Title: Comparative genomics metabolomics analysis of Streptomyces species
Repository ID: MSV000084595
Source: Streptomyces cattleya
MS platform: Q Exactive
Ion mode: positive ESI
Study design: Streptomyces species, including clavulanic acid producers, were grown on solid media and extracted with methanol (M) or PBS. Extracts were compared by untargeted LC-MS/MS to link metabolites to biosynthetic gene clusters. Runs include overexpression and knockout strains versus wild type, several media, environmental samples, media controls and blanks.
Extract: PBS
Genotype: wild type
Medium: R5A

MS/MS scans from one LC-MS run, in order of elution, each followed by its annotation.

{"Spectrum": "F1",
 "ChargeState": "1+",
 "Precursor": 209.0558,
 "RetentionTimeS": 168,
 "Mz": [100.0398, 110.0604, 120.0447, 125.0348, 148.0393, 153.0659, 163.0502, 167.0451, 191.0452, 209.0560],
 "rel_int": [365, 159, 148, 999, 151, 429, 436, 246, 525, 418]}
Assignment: Composition C9H9N2O4+; not identified further.

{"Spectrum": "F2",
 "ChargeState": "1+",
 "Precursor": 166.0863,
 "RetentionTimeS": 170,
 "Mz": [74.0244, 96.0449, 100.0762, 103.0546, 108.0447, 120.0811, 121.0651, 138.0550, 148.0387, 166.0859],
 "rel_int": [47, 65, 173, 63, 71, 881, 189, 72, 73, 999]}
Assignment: Likely formula C9H11NO2 ([M+H]+, ion C9H12NO2+).
Structure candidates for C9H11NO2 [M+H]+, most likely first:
  Phenylalanine, NC(Cc1ccccc1)C(=O)O: 44%
  other: 56%

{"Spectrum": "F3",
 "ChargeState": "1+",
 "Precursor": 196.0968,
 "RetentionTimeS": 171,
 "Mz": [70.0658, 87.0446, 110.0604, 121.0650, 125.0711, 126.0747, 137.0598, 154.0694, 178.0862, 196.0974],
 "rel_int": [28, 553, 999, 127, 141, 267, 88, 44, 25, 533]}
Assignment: Composition C10H14NO3+; not identified further.

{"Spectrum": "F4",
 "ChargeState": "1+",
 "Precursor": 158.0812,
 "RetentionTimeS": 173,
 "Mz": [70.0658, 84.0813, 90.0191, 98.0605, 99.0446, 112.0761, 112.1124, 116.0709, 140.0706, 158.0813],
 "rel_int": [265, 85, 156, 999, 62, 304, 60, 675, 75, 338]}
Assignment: Level 3: related to the [M+H]+ ion of N-acetyl-dl-glutamic acid, CC(=O)NC(CCC(=O)O)C(=O)O, with -O2 (-31.9898 Da). (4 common, 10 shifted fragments) Formula C7H11NO3, [M+H]+. Suggests two oxygens fewer. Treat the relationship as a lead only.

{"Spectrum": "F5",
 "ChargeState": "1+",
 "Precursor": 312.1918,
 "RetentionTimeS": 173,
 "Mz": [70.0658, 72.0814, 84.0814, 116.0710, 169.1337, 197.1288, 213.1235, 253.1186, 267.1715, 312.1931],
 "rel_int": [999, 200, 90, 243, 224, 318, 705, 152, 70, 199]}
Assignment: C15H25N3O4, [M+H]+: Val-pro-pro or an isomer (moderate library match). CC(C)C(N)C(=O)N1CCCC1C(=O)N1CCCC1C(=O)O

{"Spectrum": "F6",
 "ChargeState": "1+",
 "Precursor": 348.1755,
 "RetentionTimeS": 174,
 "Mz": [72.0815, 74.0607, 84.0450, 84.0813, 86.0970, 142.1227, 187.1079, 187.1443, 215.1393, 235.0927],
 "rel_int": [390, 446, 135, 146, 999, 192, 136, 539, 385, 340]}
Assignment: Likely formula C14H25N3O7 ([M+H]+, ion C14H26N3O7+).
Structure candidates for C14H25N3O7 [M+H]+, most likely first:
  Ile-Thr-Asp, CCC(C)C(N)C(=O)NC(C(=O)NC(CC(=O)O)C(=O)O)C(C)O: 10%
  Leu-Thr-Asp, CC(C)CC(N)C(=O)NC(C(=O)NC(CC(=O)O)C(=O)O)C(C)O: 7%
  other: 83%

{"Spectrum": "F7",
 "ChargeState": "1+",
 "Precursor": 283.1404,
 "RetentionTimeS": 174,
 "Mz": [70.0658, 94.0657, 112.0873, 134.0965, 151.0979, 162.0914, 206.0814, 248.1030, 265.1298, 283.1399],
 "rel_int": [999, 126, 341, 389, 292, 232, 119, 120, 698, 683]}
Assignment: Likely formula C12H18N4O4 ([M+H]+, ion C12H19N4O4+). Likely class: Carboxylic acids and derivatives.
Structure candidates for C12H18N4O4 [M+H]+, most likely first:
  N=C(N)NCCCC(C(=O)O)n1c(C=O)ccc1CO (in silico): 13%
  NC(N)=NCCCC(N=Cc1ccc(CO)o1)C(=O)O: 9%
  other: 78%

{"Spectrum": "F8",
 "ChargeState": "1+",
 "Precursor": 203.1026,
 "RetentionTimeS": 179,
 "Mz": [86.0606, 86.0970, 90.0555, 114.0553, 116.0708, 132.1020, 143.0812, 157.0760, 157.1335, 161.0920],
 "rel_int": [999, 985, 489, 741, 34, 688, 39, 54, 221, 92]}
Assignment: Likely formula C8H14N2O4 ([M+H]+, ion C8H15N2O4+).
Structure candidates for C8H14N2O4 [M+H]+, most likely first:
  3-(3-acetamidopropanoylamino)propanoic acid, CC(=O)NCCC(=O)NCCC(=O)O: 8%
  2-[[(2S)-2-acetamidopropanoyl]amino]propanoic acid, CC(=O)NC(C)C(=O)NC(C)C(=O)O: 5%
  2-(3-acetamidopropanoylamino)propanoic acid, CC(=O)NCCC(=O)NC(C)C(=O)O (in silico): 4%
  other: 83%

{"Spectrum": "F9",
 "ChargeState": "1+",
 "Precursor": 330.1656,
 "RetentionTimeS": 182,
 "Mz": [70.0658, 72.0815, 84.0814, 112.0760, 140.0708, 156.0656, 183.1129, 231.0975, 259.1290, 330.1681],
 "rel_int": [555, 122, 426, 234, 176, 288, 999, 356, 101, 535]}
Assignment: Tentative composition C14H24N3O6+.

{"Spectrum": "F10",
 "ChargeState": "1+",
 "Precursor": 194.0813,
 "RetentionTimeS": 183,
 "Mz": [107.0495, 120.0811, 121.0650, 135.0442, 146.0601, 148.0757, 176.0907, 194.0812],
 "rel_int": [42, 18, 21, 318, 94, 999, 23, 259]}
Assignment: Composition C10H12NO3+; not identified further.

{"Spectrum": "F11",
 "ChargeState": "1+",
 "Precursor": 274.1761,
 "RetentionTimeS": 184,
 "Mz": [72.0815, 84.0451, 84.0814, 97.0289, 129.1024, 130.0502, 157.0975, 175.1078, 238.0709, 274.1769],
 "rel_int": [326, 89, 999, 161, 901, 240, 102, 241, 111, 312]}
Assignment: Likely formula C12H23N3O4 ([M+H]+, ion C12H24N3O4+).

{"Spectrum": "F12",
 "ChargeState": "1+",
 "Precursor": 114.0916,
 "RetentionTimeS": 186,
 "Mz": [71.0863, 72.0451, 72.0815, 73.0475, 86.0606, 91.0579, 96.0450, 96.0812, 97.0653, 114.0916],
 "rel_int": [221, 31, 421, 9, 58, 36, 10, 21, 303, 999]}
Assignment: Composition C6H12NO+; not identified further.
